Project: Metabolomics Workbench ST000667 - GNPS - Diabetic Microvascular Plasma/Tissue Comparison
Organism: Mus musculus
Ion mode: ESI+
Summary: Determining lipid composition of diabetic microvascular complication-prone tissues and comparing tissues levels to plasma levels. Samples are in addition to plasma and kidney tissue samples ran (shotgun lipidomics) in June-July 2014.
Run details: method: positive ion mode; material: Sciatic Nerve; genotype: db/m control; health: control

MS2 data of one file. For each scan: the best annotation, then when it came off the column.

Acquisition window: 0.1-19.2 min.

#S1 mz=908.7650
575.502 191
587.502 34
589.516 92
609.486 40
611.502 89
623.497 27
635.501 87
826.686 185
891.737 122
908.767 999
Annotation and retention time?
The ion is C58H102NO6+. Retention 10.1 min.
Peak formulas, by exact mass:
- 908.767 = C58H102NO6+ precursor
- 826.686 = C52H92NO6+ loss of C6H10
- 635.501 = C42H67O4+
- 611.502 = C40H67O4+
- 609.486 = C40H65O4+
- 589.516 = C38H69O4+
- 587.502 = C38H67O4+
- 575.502 = C37H67O4+

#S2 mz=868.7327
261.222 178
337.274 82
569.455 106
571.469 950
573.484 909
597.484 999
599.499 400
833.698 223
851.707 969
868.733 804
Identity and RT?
triacylglycerol; TG 52:6; C55H94O6; [M+NH4]+. Only the total of carbons and double bonds is known. Retention 9.8 min.
Peak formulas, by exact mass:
- 868.733 = C55H98NO6+ precursor
- 851.707 = C55H95O6+ loss of NH3
- 833.698 = C55H93O5+ loss of H2O + NH3
- 599.499 = C39H67O4+
- 597.484 = C39H65O4+
- 573.484 = C37H65O4+
- 571.469 = C37H63O4+
- 569.455 = C37H61O4+
- 337.274 = C21H37O3+
- 261.222 = C18H29O+

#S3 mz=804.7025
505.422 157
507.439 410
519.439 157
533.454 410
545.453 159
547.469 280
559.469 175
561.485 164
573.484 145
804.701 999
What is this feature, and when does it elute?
Formula only (level 4): ion C50H94NO6+; adduct uncertain. Retention 9.8 min.
Peak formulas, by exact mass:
- 804.701 = C50H94NO6+ precursor
- 573.484 = C37H65O4+
- 561.485 = C36H65O4+
- 559.469 = C36H63O4+
- 547.469 = C35H63O4+
- 545.453 = C35H61O4+
- 533.454 = C34H61O4+
- 519.439 = C33H59O4+
- 507.439 = C32H59O4+
- 505.422 = C32H57O4+

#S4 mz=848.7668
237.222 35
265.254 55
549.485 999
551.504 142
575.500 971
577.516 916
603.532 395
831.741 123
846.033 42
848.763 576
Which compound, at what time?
triacylglycerol; TG 50:2; C53H98O6; [M+NH4]+. Retention 10.3 min.
Peak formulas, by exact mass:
- 848.763 = C53H102NO6+ precursor
- 831.741 = C53H99O6+ loss of NH3
- 603.532 = C39H71O4+
- 577.516 = C37H69O4+
- 575.500 = C37H67O4+
- 551.504 = C35H67O4+
- 549.485 = C35H65O4+
- 265.254 = C18H33O+

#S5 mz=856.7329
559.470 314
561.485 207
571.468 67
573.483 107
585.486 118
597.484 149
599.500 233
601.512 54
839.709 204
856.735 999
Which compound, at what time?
triacylglycerol; TG 51:5; C54H94O6; [M+NH4]+. Only the total of carbons and double bonds is known. Retention 10.0 min.
Peak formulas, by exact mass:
- 856.735 = C54H98NO6+ precursor
- 839.709 = C54H95O6+ loss of NH3
- 599.500 = C39H67O4+
- 597.484 = C39H65O4+
- 585.486 = C38H65O4+
- 571.468 = C37H63O4+
- 561.485 = C36H65O4+
- 559.470 = C36H63O4+

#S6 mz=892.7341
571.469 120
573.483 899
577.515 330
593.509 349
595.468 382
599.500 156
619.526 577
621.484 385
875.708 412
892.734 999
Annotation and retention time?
Lipid: TG 54:8 (C57H94O6, [M+NH4]+). Only the total of carbons and double bonds is known. Retention 9.8 min.
Peak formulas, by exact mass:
- 892.734 = C57H98NO6+ precursor
- 875.708 = C57H95O6+ loss of NH3
- 621.484 = C41H65O4+
- 619.526 = C39H71O5+
- 599.500 = C39H67O4+
- 595.468 = C39H63O4+
- 577.515 = C37H69O4+
- 571.469 = C37H63O4+

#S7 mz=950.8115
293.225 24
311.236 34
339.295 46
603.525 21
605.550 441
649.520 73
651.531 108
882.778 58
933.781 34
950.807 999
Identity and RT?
triacylglycerol; TG 58:7; C61H104O6; [M+NH4]+. Sum composition; the individual chains are not resolved. Retention 10.6 min.
Peak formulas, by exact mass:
- 950.807 = C61H108NO6+ precursor
- 651.531 = C43H71O4+
- 649.520 = C43H69O4+
- 605.550 = C39H73O4+
- 311.236 = C22H31O+
- 293.225 = C22H29+

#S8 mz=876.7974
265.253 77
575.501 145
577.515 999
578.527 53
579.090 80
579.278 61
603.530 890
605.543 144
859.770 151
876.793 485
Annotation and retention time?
triacylglycerol; TG 52:2; C55H102O6; [M+NH4]+. Retention 10.6 min.
Peak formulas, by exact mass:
- 876.793 = C55H106NO6+ precursor
- 859.770 = C55H103O6+ loss of NH3
- 575.501 = C37H67O4+
- 265.253 = C18H33O+

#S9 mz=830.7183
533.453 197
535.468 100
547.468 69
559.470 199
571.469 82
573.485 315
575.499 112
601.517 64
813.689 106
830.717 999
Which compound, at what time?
Level 4: C52H96NO6+. Retention 9.9 min.
Peak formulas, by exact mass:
- 830.717 = C52H96NO6+ precursor
- 601.517 = C39H69O4+
- 573.485 = C37H65O4+
- 571.469 = C37H63O4+
- 559.470 = C36H63O4+
- 533.453 = C34H61O4+

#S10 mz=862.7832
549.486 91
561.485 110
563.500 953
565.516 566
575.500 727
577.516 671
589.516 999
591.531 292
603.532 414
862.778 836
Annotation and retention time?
Level 3: TG 51:2 | C54H100O6 | [M+NH4]+. Retention 10.6 min.
Peak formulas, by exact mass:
- 862.778 = C54H104NO6+ precursor
- 603.532 = C39H71O4+
- 591.531 = C38H71O4+
- 589.516 = C38H69O4+
- 577.516 = C37H69O4+
- 575.500 = C37H67O4+
- 565.516 = C36H69O4+
- 563.500 = C36H67O4+
- 561.485 = C36H65O4+
- 549.486 = C35H65O4+

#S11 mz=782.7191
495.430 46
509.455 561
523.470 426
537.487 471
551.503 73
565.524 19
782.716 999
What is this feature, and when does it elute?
Lipid: TG 45:0 (C48H92O6, [M+NH4]+). Retention 10.2 min.
Peak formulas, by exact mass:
- 782.716 = C48H96NO6+ precursor
- 551.503 = C35H67O4+
- 537.487 = C34H65O4+
- 523.470 = C33H63O4+
- 509.455 = C32H61O4+

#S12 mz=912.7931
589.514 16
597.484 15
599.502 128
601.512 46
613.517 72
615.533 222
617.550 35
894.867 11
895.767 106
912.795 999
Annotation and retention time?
The ion is C58H106NO6+. Retention 10.4 min.
Peak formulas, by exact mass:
- 912.795 = C58H106NO6+ precursor
- 617.550 = C40H73O4+
- 615.533 = C40H71O4+
- 613.517 = C40H69O4+
- 599.502 = C39H67O4+
- 597.484 = C39H65O4+

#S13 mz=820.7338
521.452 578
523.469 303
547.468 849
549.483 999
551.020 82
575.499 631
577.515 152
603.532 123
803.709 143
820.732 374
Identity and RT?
[M+NH4]+ of TG 48:2, C51H94O6 (rule-based lipid annotation). Retention 10.1 min.
Peak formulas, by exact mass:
- 820.732 = C51H98NO6+ precursor
- 803.709 = C51H95O6+ loss of NH3
- 603.532 = C39H71O4+
- 577.515 = C37H69O4+
- 523.469 = C33H63O4+

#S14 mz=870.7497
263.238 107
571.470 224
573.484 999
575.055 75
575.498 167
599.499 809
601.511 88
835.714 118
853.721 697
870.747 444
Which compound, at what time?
triacylglycerol; TG 52:5; C55H96O6; [M+NH4]+. Retention 10.0 min.
Peak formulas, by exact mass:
- 870.747 = C55H100NO6+ precursor
- 835.714 = C55H95O5+ loss of H2O + NH3
- 571.470 = C37H63O4+
- 263.238 = C18H31O+

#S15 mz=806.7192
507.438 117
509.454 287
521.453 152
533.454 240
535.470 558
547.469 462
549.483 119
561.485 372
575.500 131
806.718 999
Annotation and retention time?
triacylglycerol; TG 47:2; C50H92O6; [M+NH4]+. Retention 10.0 min.
Peak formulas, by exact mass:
- 806.718 = C50H96NO6+ precursor
- 575.500 = C37H67O4+
- 561.485 = C36H65O4+
- 547.469 = C35H63O4+
- 535.470 = C34H63O4+
- 533.454 = C34H61O4+
- 521.453 = C33H61O4+
- 509.454 = C32H61O4+
- 507.438 = C32H59O4+

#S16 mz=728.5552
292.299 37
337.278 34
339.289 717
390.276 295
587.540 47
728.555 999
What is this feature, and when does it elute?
Likely formula C41H78NO7P ([M+H]+, ion C41H79NO7P+). Retention 10.6 min.
Peak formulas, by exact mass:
- 728.555 = C41H79NO7P+ precursor
- 587.540 = C39H71O3+
- 390.276 = C20H41NO4P+
- 339.289 = C21H39O3+
- 292.299 = C20H38N+

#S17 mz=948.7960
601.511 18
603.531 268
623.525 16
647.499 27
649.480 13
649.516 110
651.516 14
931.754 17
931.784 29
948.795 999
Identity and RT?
triacylglycerol; TG 58:8; C61H102O6; [M+NH4]+. Retention 10.4 min.
Peak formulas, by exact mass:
- 948.795 = C61H106NO6+ precursor
- 649.516 = C43H69O4+
- 649.480 = C42H65O5+
- 647.499 = C43H67O4+
- 623.525 = C38H71O6+
- 603.531 = C39H71O4+

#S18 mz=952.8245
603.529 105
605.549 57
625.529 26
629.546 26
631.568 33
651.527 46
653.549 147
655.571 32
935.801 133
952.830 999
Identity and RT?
The ion is C61H110NO6+. Likely class: Glycerolipids. Retention 10.6 min.
Peak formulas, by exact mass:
- 952.830 = C61H110NO6+ precursor
- 935.801 = C61H107O6+ loss of NH3
- 653.549 = C43H73O4+
- 631.568 = C41H75O4+
- 605.549 = C39H73O4+

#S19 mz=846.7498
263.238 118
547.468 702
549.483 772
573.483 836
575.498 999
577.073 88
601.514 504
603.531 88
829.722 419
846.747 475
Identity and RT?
triacylglycerol; TG 50:3; C53H96O6; [M+NH4]+. Retention 10.2 min.
Peak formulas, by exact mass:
- 846.747 = C53H100NO6+ precursor
- 263.238 = C18H31O+

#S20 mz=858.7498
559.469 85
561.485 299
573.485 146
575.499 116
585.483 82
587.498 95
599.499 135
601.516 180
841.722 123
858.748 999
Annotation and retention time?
Level 3: TG 51:4 | C54H96O6 | [M+NH4]+. Sum composition; the individual chains are not resolved. Retention 10.2 min.
Peak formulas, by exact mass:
- 858.748 = C54H100NO6+ precursor
- 601.516 = C39H69O4+
- 599.499 = C39H67O4+
- 573.485 = C37H65O4+
- 561.485 = C36H65O4+
- 559.469 = C36H63O4+

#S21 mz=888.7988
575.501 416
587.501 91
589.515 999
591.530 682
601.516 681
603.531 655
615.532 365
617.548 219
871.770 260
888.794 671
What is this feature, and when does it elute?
Lipid: TG 53:3 (C56H102O6, [M+NH4]+). Sum composition; the individual chains are not resolved. Retention 10.6 min.
Peak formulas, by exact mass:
- 888.794 = C56H106NO6+ precursor
- 871.770 = C56H103O6+ loss of NH3
- 617.548 = C40H73O4+
- 615.532 = C40H71O4+
- 603.531 = C39H71O4+
- 601.516 = C39H69O4+
- 587.501 = C38H67O4+
- 575.501 = C37H67O4+

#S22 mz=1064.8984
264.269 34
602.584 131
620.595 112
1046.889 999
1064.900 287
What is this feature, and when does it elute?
Likely formula C64H121NO10 ([M+H]+, ion C64H122NO10+). Likely class: Sphingolipids. Retention 9.9 min.
Possible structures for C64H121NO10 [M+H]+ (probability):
- CCCCCCC=CCCCCCCCCCC(=O)OC1C(OCC(NC(=O)C(O)CCCCCCCCCCCCCCCCCCCC)C(O)C=CCCCCCCCCCCCCC)OC(CO)C(O)C1O, p=0.29
- none of these, p=0.71
Peak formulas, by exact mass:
- 1064.900 = C64H122NO10+ precursor
- 1046.889 = C64H120NO9+ loss of H2O
- 620.595 = C40H78NO3+
- 602.584 = C40H76NO2+

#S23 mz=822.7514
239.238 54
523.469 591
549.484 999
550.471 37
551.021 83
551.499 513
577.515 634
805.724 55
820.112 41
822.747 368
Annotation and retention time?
[M+NH4]+ of TG 48:1, C51H96O6 (rule-based lipid annotation). Retention 10.3 min.
Peak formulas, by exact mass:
- 822.747 = C51H100NO6+ precursor
- 805.724 = C51H97O6+ loss of NH3
- 523.469 = C33H63O4+
- 239.238 = C16H31O+

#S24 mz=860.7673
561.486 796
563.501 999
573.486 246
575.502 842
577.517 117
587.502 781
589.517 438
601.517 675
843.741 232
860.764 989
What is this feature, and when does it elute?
Lipid: TG 51:3 (C54H98O6, [M+NH4]+). Only the total of carbons and double bonds is known. Retention 10.3 min.
Peak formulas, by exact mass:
- 860.764 = C54H102NO6+ precursor
- 843.741 = C54H99O6+ loss of NH3
- 601.517 = C39H69O4+
- 589.517 = C38H69O4+
- 587.502 = C38H67O4+
- 577.517 = C37H69O4+
- 575.502 = C37H67O4+
- 573.486 = C37H65O4+
- 563.501 = C36H67O4+
- 561.486 = C36H65O4+

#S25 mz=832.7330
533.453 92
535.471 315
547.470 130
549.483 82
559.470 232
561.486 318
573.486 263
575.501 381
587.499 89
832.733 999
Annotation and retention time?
Level 3: TG 49:3 | C52H94O6 | [M+NH4]+. Retention 10.1 min.
Peak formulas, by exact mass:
- 832.733 = C52H98NO6+ precursor
- 575.501 = C37H67O4+
- 573.486 = C37H65O4+
- 561.486 = C36H65O4+
- 559.470 = C36H63O4+
- 547.470 = C35H63O4+
- 535.471 = C34H63O4+
- 533.453 = C34H61O4+

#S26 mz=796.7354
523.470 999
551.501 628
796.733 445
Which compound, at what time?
Lipid: TG 46:0 (C49H94O6, [M+NH4]+). Retention 10.3 min.
Peak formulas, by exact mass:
- 796.733 = C49H98NO6+ precursor
- 551.501 = C35H67O4+
- 523.470 = C33H63O4+

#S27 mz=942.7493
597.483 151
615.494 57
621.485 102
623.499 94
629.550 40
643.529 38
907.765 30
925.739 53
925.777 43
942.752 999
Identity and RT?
triacylglycerol; TG 58:11; C61H96O6; [M+NH4]+. Retention 9.8 min.
Peak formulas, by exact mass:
- 942.752 = C61H100NO6+ precursor
- 643.529 = C41H71O5+
- 629.550 = C41H73O4+
- 623.499 = C41H67O4+
- 621.485 = C41H65O4+

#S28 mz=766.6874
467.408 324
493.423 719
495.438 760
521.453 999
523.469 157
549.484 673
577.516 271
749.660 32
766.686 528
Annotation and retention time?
Lipid: TG 44:1 (C47H88O6, [M+NH4]+). Retention 9.8 min.
Peak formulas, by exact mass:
- 766.686 = C47H92NO6+ precursor
- 577.516 = C37H69O4+
- 549.484 = C35H65O4+
- 523.469 = C33H63O4+
- 495.438 = C31H59O4+
- 493.423 = C31H57O4+
- 467.408 = C29H55O4+

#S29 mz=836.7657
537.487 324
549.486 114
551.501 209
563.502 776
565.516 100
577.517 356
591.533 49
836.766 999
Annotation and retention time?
Lipid: TG 49:1 (C52H98O6, [M+NH4]+). Retention 10.6 min.
Peak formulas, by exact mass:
- 836.766 = C52H102NO6+ precursor
- 591.533 = C38H71O4+
- 577.517 = C37H69O4+
- 565.516 = C36H69O4+
- 563.502 = C36H67O4+
- 551.501 = C35H67O4+
- 549.486 = C35H65O4+
- 537.487 = C34H65O4+

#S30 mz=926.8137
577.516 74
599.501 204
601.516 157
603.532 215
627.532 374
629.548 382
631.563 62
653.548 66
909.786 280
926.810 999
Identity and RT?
Lipid: TG 56:5 (C59H104O6, [M+NH4]+). Sum composition; the individual chains are not resolved. Retention 10.6 min.
Peak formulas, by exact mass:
- 926.810 = C59H108NO6+ precursor
- 909.786 = C59H105O6+ loss of NH3
- 653.548 = C43H73O4+
- 631.563 = C41H75O4+
- 629.548 = C41H73O4+
- 627.532 = C41H71O4+
- 603.532 = C39H71O4+
- 601.516 = C39H69O4+
- 599.501 = C39H67O4+
- 577.516 = C37H69O4+

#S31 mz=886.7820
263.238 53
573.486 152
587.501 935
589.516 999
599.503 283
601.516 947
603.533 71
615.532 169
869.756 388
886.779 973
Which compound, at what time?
[M+NH4]+ of TG 53:4, C56H100O6 (rule-based lipid annotation). Retention 10.3 min.
Peak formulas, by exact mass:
- 886.779 = C56H104NO6+ precursor
- 869.756 = C56H101O6+ loss of NH3
- 615.532 = C40H71O4+
- 603.533 = C39H71O4+
- 601.516 = C39H69O4+
- 599.503 = C39H67O4+
- 589.516 = C38H69O4+
- 587.501 = C38H67O4+
- 573.486 = C37H65O4+
- 263.238 = C18H31O+

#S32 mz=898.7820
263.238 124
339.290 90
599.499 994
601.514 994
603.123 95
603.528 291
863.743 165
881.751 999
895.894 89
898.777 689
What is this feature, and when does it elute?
Precursor ion composition C57H104NO6+; no structure assigned. Retention 10.3 min.
Peak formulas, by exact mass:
- 898.777 = C57H104NO6+ precursor
- 863.743 = C57H99O5+ loss of H2O + NH3
- 339.290 = C21H39O3+
- 263.238 = C18H31O+

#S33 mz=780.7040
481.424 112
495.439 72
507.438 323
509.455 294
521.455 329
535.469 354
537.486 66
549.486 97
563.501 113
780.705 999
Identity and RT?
triacylglycerol; TG 45:1; C48H90O6; [M+NH4]+. Retention 10.0 min.
Peak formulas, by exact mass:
- 780.705 = C48H94NO6+ precursor
- 563.501 = C36H67O4+
- 549.486 = C35H65O4+
- 537.486 = C34H65O4+
- 535.469 = C34H63O4+
- 521.455 = C33H61O4+
- 509.455 = C32H61O4+
- 507.438 = C32H59O4+
- 495.439 = C31H59O4+
- 481.424 = C30H57O4+
